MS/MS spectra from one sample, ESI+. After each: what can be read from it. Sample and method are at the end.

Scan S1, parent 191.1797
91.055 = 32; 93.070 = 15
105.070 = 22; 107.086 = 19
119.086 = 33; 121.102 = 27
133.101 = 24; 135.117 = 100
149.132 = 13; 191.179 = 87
Ion formula C14H23+; adduct and structure open. Confidence 1.00. Retention 0.7 min.
Peak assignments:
191.179 precursor
149.132 C11H17+ (loss of C3H6)
135.117 C10H15+ (loss of C4H8)
133.101 C10H13+ (loss of C4H10)
121.102 C9H13+ (loss of C5H10)
119.086 C9H11+ (loss of C5H12)
107.086 C8H11+ (loss of C6H12)
105.070 C8H9+ (loss of C6H14)
93.070 C7H9+ (loss of C7H14)
91.055 C7H7+

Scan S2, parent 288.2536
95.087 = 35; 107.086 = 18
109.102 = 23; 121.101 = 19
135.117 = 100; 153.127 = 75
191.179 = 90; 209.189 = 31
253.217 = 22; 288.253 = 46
Ion formula C16H34NO3+; adduct and structure open. Confidence 0.95. Retention 0.8 min.
Peak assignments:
288.253 precursor
253.217 C16H29O2+ (loss of H2O + NH3)
209.189 C14H25O+ (loss of C2H9NO2)
191.179 C14H23+ (loss of C2H11NO3)
153.127 C10H17O+
135.117 C10H15+
121.101 C9H13+
109.102 C8H13+
107.086 C8H11+
95.087 C7H11+

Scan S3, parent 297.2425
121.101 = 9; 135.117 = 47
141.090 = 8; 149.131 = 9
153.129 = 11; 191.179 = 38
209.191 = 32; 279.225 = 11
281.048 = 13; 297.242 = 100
Ion formula C18H33O3+; adduct and structure open. Confidence 0.92. Retention 0.8 min.
Peak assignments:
297.242 precursor
209.191 C14H25O+ (loss of C4H8O2)
191.179 C14H23+
153.129 C10H17O+
149.131 C11H17+
141.090 C8H13O2+
135.117 C10H15+
121.101 C9H13+

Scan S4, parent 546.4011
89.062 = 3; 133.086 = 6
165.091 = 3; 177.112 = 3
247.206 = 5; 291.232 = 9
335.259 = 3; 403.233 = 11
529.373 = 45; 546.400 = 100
Likely formula C29H52O8 ([M+NH4]+, ion C29H56NO8+). Likely class: Benzene and substituted derivatives. Confidence 0.99. Retention 1.4 min.
Possible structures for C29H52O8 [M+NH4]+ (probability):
CCCCCCC(C)(C)c1ccc(OCCOCCOCCOCCOCCOCCOCCO)cc1 (0.31)
CCCCCCCCCc1ccc(OCCOCCOCCOCCOCCOCCOCCO)cc1 (0.15)
CCC(C)CCC(CC)c1ccc(OCCOCCOCCOCCOCCOCCOCCO)cc1 (0.05)
CC(C)CCCCCCc1ccc(OCCOCCOCCOCCOCCOCCOCCO)cc1 (0.04)
other (0.45)
Peak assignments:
546.400 precursor
529.373 C29H53O8+ (loss of NH3)
403.233 C20H35O8+
291.232 C19H31O2+
247.206 C17H27O+
165.091 C10H13O2+

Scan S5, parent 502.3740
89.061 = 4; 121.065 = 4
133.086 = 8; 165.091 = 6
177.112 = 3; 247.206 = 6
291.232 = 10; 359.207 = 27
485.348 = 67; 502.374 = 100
Likely formula C27H48O7 ([M+NH4]+, ion C27H52NO7+). Likely class: Benzene and substituted derivatives. Confidence 0.90. Retention 1.4 min.
Possible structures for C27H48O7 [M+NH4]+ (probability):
CCCCCCC(C)(C)c1ccc(OCCOCCOCCOCCOCCOCCO)cc1 (0.13)
CCCCCCCCCc1ccc(OCCOCCOCCOCCOCCOCCO)cc1 (0.12)
other (0.75)
Peak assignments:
502.374 precursor
485.348 C27H49O7+ (loss of NH3)
359.207 C18H31O7+
247.206 C17H27O+
165.091 C10H13O2+
121.065 C8H9O+

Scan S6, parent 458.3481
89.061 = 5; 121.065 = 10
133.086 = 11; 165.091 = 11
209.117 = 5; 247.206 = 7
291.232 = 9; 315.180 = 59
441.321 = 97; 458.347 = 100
Likely formula C25H44O6 ([M+NH4]+, ion C25H48NO6+). Likely class: Benzene and substituted derivatives. Confidence 0.99. Retention 1.5 min.
Possible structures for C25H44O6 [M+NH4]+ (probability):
CCCCCCC(C)(C)c1ccc(OCCOCCOCCOCCOCCO)cc1 (0.50)
CCCCCCCCCc1ccc(OCCOCCOCCOCCOCCO)cc1 (0.06)
CCC(C)CCC(CC)c1ccc(OCCOCCOCCOCCOCCO)cc1 (0.04)
CCCCCC(C)(CC)c1ccc(OCCOCCOCCOCCOCCO)cc1 (0.04)
other (0.36)
Peak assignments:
458.347 precursor
441.321 C25H45O6+ (loss of NH3)
315.180 C16H27O6+
247.206 C17H27O+
209.117 C12H17O3+
165.091 C10H13O2+
121.065 C8H9O+

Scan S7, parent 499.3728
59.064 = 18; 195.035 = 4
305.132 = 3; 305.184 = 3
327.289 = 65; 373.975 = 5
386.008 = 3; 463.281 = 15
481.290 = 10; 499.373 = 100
Ion formula C27H51N2O6+; adduct and structure open. Another ion of the same compound would help confirm this. Confidence 0.94. Retention 1.5 min.
Peak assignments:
499.373 precursor
327.289 C20H39O3+

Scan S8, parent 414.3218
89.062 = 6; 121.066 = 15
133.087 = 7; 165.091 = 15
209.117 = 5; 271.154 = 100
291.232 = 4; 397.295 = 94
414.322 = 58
Ion formula C23H44NO5+; adduct and structure open. Confidence 1.00. Retention 1.5 min.
Peak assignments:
414.322 precursor
397.295 C23H41O5+ (loss of NH3)
271.154 C14H23O5+
209.117 C12H17O3+
165.091 C10H13O2+
121.066 C8H9O+

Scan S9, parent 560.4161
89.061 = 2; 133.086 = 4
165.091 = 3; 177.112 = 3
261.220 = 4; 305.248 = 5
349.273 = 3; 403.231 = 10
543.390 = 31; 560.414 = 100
Likely formula C30H54O8 ([M+NH4]+, ion C30H58NO8+). Confidence 0.92. Retention 1.7 min.
Possible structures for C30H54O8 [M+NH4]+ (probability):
CCCCCCCCCCc1ccc(OCCOCCOCCOCCOCCOCCOCCO)cc1 (in silico) (0.11)
CCCCCCCC(C)(C)c1ccc(OCCOCCOCCOCCOCCOCCOCCO)cc1 (in silico) (0.04)
other (0.85)
Peak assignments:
560.414 precursor
543.390 C30H55O8+ (loss of NH3)
403.231 C20H35O8+
305.248 C20H33O2+
261.220 C18H29O+
165.091 C10H13O2+

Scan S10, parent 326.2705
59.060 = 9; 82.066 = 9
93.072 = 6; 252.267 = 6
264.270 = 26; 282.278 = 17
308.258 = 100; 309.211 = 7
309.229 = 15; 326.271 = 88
Tentative composition C19H36NO3+. Confidence 0.80. Retention 2.2 min.
Peak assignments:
326.271 precursor
308.258 C19H34NO2+ (loss of H2O)
282.278 C18H36NO+ (loss of CO2)
264.270 C18H34N+ (loss of CH2O3)
252.267 C17H34N+ (loss of C2H2O3)
82.066 C5H8N+

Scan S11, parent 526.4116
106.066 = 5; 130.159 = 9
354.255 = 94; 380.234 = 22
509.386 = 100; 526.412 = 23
Ion formula C31H52N5O2+; adduct and structure open. Another ion of the same compound would help confirm this. Confidence 0.95. Retention 2.3 min.
Peak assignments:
526.412 precursor
509.386 C31H49N4O2+ (loss of NH3)
354.255 C22H32N3O+
130.159 C8H20N+
106.066 C7H8N+

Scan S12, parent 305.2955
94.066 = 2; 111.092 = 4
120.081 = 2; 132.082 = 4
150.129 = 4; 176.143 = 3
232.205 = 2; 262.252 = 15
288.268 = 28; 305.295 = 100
Ion formula C20H37N2+; adduct and structure open. Confidence 0.92. Retention 3.1 min.
Peak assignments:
305.295 precursor
288.268 C20H34N+ (loss of NH3)
262.252 C18H32N+ (loss of C2H5N)
232.205 C16H26N+ (loss of C4H11N)
176.143 C12H18N+
150.129 C10H16N+
132.082 C9H10N+
120.081 C8H10N+
111.092 C6H11N2+
94.066 C6H8N+

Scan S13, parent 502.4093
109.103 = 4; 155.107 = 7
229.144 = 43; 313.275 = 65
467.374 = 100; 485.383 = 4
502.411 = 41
Ion formula C28H56NO6+; adduct and structure open. Likely class: Glycerolipids. Confidence 1.00. Retention 3.7 min.
Peak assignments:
502.411 precursor
485.383 C28H53O6+ (loss of NH3)
467.374 C28H51O5+ (loss of H2O + NH3)
313.275 C19H37O3+
229.144 C12H21O4+
155.107 C9H15O2+
109.103 C8H13+

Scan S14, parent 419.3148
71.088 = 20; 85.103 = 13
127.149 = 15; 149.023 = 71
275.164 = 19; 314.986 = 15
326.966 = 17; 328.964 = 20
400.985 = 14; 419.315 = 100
Ion formula C26H43O4+; adduct and structure open. Another ion of the same compound would help confirm this. Confidence 0.92. Retention 4.0 min.
Peak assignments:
419.315 precursor
275.164 C17H23O3+
149.023 C8H5O3+
127.149 C9H19+

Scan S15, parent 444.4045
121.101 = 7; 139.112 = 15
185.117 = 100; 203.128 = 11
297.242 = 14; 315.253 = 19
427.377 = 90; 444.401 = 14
Likely formula C26H50O4 ([M+NH4]+, ion C26H54NO4+). Likely class: Fatty Acyls. Confidence 1.00. Retention 5.4 min.
Possible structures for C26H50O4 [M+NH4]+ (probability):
Dioctyl sebacate, CCCCCCCCOC(=O)CCCCCCCCC(=O)OCCCCCCCC (0.30)
bis (2ethylhexyl) sebacate, CCCCC(CC)COC(=O)CCCCCCCCC(=O)OCC(CC)CCCC (0.09)
bis(6-methylheptyl) decanedioate, CC(C)CCCCCOC(=O)CCCCCCCCC(=O)OCCCCCC(C)C (0.07)
other (0.54)
Peak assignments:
444.401 precursor
427.377 C26H51O4+ (loss of NH3)
315.253 C18H35O4+
203.128 C10H19O4+
185.117 C10H17O3+
139.112 C9H15O+
121.101 C9H13+

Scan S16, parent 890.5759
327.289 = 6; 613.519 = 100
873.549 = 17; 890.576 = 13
Likely formula C46H81O13P ([M+NH4]+, ion C46H85NO13P+). Likely class: Glycerophospholipids. Confidence 0.99. Retention 5.5 min.
Peak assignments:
890.576 precursor
873.549 C46H82O13P+ (loss of NH3)
613.519 C40H69O4+
327.289 C20H39O3+

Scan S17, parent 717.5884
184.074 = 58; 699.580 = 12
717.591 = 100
Fragments are those of a sphingomyelin. Mass fits SM 35:1;O2, C40H81N2O6P, as [M+H]+. Retention 5.7 min.
Peak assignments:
717.591 precursor
699.580 C40H80N2O5P+ (loss of H2O)
184.074 C5H15NO4P+

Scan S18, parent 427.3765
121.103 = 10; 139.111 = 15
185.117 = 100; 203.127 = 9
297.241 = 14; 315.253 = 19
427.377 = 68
Likely formula C26H50O4 ([M+H]+, ion C26H51O4+). Likely class: Fatty Acyls. Confidence 0.98. Retention 5.7 min.
Possible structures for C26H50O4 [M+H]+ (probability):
Dioctyl sebacate, CCCCCCCCOC(=O)CCCCCCCCC(=O)OCCCCCCCC (0.30)
bis (2ethylhexyl) sebacate, CCCCC(CC)COC(=O)CCCCCCCCC(=O)OCC(CC)CCCC (0.14)
bis(6-methylheptyl) decanedioate, CC(C)CCCCCOC(=O)CCCCCCCCC(=O)OCCCCCC(C)C (0.04)
other (0.52)
Peak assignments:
427.377 precursor
315.253 C18H35O4+
297.241 C18H33O3+
203.127 C10H19O4+
185.117 C10H17O3+
139.111 C9H15O+
121.103 C9H13+

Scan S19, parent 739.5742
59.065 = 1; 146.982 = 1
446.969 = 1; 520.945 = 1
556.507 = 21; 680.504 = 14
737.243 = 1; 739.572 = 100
Likely formula C40H81N2O6P ([M+Na]+, ion C40H81N2NaO6P+). Likely class: Sphingolipids. Confidence 0.94. Retention 5.7 min.
Peak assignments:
739.572 precursor
680.504 C37H72NNaO6P+ (loss of C3H9N)
146.982 C2H5NaO4P+

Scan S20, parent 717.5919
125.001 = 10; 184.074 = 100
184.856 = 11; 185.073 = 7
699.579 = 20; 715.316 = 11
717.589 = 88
[M+H]+ of SM 35:1;O2, C40H81N2O6P (rule-based lipid annotation). Retention 6.0 min.
Peak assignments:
717.589 precursor
699.579 C40H80N2O5P+ (loss of H2O)
184.074 C5H15NO4P+
125.001 C2H6O4P+

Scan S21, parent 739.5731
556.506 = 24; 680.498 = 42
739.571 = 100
Likely formula C40H81N2O6P ([M+Na]+, ion C40H81N2NaO6P+). Likely class: Sphingolipids. Confidence 0.97. Retention 6.0 min.
Peak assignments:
739.571 precursor
680.498 C37H72NNaO6P+ (loss of C3H9N)

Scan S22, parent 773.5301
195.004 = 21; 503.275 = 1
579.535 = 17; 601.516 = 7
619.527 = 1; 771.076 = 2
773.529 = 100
Likely formula C40H79O10P ([M+Na]+, ion C40H79NaO10P+). Likely class: Glycerophospholipids. Confidence 0.93. Retention 6.3 min.
Peak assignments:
773.529 precursor
503.275 C23H45NaO8P+

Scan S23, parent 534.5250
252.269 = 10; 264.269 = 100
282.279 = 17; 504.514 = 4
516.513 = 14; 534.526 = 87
Ion formula C35H68NO2+; adduct and structure open. Likely class: Sphingolipids. Confidence 1.00. Retention 7.0 min.
Peak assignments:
534.526 precursor
516.513 C35H66NO+ (loss of H2O)
504.514 C34H66NO+ (loss of CH2O)
282.279 C18H36NO+
264.269 C18H34N+
252.269 C17H34N+

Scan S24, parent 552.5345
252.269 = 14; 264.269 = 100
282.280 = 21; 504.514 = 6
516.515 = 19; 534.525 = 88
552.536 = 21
Cer 18:1;O2/17:0, C35H69NO3, [M+H]+; ceramide by its class-specific fragments. Double-bond positions are not determined. Retention 7.0 min.
Peak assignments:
552.536 precursor
534.525 C35H68NO2+ (loss of H2O)
516.515 C35H66NO+ (loss of 2 H2O)
504.514 C34H66NO+ (loss of CH4O2)
282.280 C18H36NO+
264.269 C18H34N+
252.269 C17H34N+

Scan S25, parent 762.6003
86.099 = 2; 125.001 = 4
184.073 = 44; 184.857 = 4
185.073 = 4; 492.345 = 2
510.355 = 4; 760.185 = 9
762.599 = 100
Level 3: PC 34:0 | C42H84NO8P | [M+H]+. Retention 7.0 min.
Peak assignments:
762.599 precursor
510.355 C25H53NO7P+
492.345 C25H51NO6P+
184.073 C5H15NO4P+
125.001 C2H6O4P+

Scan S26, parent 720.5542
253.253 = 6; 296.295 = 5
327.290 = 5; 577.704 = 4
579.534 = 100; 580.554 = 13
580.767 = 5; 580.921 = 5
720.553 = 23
PE 34:0, C39H78NO8P, [M+H]+; phosphatidylethanolamine by its class-specific fragments. Retention 7.2 min.
Peak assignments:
720.553 precursor
579.534 C37H71O4+
327.290 C20H39O3+
296.295 C19H38NO+
253.253 C17H33O+

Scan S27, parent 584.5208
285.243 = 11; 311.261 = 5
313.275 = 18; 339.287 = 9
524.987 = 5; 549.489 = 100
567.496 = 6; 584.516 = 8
Likely formula C35H66O5 ([M+NH4]+, ion C35H70NO5+). Likely class: Glycerolipids. Confidence 0.98. Retention 7.4 min.
Peak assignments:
567.496 C35H67O5+ (loss of NH3)
549.489 C35H65O4+ (loss of H2O + NH3)
339.287 C21H39O3+
313.275 C19H37O3+
285.243 C17H33O3+

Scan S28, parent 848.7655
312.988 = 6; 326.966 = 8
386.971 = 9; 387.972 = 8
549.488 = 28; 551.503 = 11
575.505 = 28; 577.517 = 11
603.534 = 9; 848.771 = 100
Lipid: TG 50:2 (C53H98O6, [M+NH4]+). Retention 7.4 min.
Peak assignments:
848.771 precursor
603.534 C39H71O4+
577.517 C37H69O4+
575.505 C37H67O4+
551.503 C35H67O4+
549.488 C35H65O4+

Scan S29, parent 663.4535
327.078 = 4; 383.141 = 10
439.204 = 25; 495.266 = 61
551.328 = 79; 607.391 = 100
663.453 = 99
Tris(2,4-di-tert-butylphenyl)phosphate, C42H63O4P, [M+H]+, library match (level 2). SMILES c1cc(C(C)(C)C)cc(C(C)(C)C)c1OP(=O)(Oc1ccc(C(C)(C)C)cc1C(C)(C)C)Oc1ccc(C(C)(C)C)cc1C(C)(C)C. (Organic acids and derivatives > Organic phosphoric acids and derivatives). Retention 7.5 min.
Peak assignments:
663.453 precursor
607.391 C38H56O4P+ (loss of C4H8)
551.328 C34H48O4P+
495.266 C30H40O4P+
439.204 C26H32O4P+
383.141 C22H24O4P+

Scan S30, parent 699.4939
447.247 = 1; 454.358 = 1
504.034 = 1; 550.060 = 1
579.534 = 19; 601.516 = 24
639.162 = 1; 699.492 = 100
Likely formula C37H73O8P ([M+Na]+, ion C37H73NaO8P+). Likely class: Glycerophospholipids. Confidence 0.98. Retention 7.6 min.
Peak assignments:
699.492 precursor
601.516 C37H70NaO4+ (loss of H3PO4)
579.534 C35H72NaO4+

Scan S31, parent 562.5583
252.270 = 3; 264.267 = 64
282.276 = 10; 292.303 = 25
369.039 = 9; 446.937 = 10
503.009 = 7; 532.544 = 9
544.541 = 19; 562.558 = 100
Lipid: Cer 37:1;O2 (C37H73NO3, [M+H-H2O]+). Retention 7.7 min.
Peak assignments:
562.558 precursor
532.544 C36H70NO+ (loss of CH2O)
292.303 C20H38N+
264.267 C18H34N+
252.270 C17H34N+

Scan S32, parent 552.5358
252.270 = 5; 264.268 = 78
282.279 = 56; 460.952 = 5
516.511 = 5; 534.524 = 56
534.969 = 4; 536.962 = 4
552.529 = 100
[M+H]+ of Cer 18:1;O2/17:0, C35H69NO3 (rule-based lipid annotation). Retention 7.7 min.
Peak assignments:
534.524 C35H68NO2+ (loss of H2O)
516.511 C35H66NO+ (loss of 2 H2O)
282.279 C18H36NO+
264.268 C18H34N+
252.270 C17H34N+

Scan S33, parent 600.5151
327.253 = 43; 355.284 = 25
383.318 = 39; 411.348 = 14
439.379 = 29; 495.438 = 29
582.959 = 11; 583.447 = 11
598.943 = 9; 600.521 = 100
Tentative composition C35H70NO6+. Retention 7.8 min.
Peak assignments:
600.521 precursor
495.438 C31H59O4+
439.379 C27H51O4+
411.348 C25H47O4+
383.318 C23H43O4+
355.284 C21H39O4+
327.253 C19H35O4+

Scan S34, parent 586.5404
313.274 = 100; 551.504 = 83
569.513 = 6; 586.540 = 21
diacylglycerol; DG 16:0_16:0; C35H68O5; [M+NH4]+. Retention 7.8 min.
Peak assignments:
586.540 precursor
569.513 C35H69O5+ (loss of NH3)
551.504 C35H67O4+ (loss of H2O + NH3)
313.274 C19H37O3+

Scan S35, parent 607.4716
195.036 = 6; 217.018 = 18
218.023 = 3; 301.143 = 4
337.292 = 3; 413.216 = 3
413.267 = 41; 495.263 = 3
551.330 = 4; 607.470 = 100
Tentative composition C35H68KO5+. Retention 7.8 min.
Peak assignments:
607.470 precursor
413.267 C21H42KO5+

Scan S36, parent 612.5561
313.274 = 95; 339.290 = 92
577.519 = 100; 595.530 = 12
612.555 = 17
Head-group and chain ions give diacylglycerol: DG 16:0_18:1, C37H70O5, [M+NH4]+. Double-bond positions are not determined. Retention 7.8 min.
Peak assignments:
612.555 precursor
595.530 C37H71O5+ (loss of NH3)
577.519 C37H69O4+ (loss of H2O + NH3)
339.290 C21H39O3+
313.274 C19H37O3+

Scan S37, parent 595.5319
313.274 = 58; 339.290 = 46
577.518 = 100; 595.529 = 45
Tentative composition C37H71O5+. Retention 7.9 min.
Peak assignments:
595.529 precursor
577.518 C37H69O4+ (loss of H2O)
339.290 C21H39O3+
313.274 C19H37O3+

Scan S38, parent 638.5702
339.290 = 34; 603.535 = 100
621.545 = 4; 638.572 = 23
Head-group and chain ions give diacylglycerol: DG 18:1_18:1, C39H72O5, [M+NH4]+. Retention 8.0 min.
Peak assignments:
638.572 precursor
621.545 C39H73O5+ (loss of NH3)
603.535 C39H71O4+ (loss of H2O + NH3)
339.290 C21H39O3+

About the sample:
Sample origin: Homo sapiens
Run type: standard
Data set: Metabolomics Workbench ST000662 - GNPS - Lipidomics of hormone-sensitive lipase variants
Accession: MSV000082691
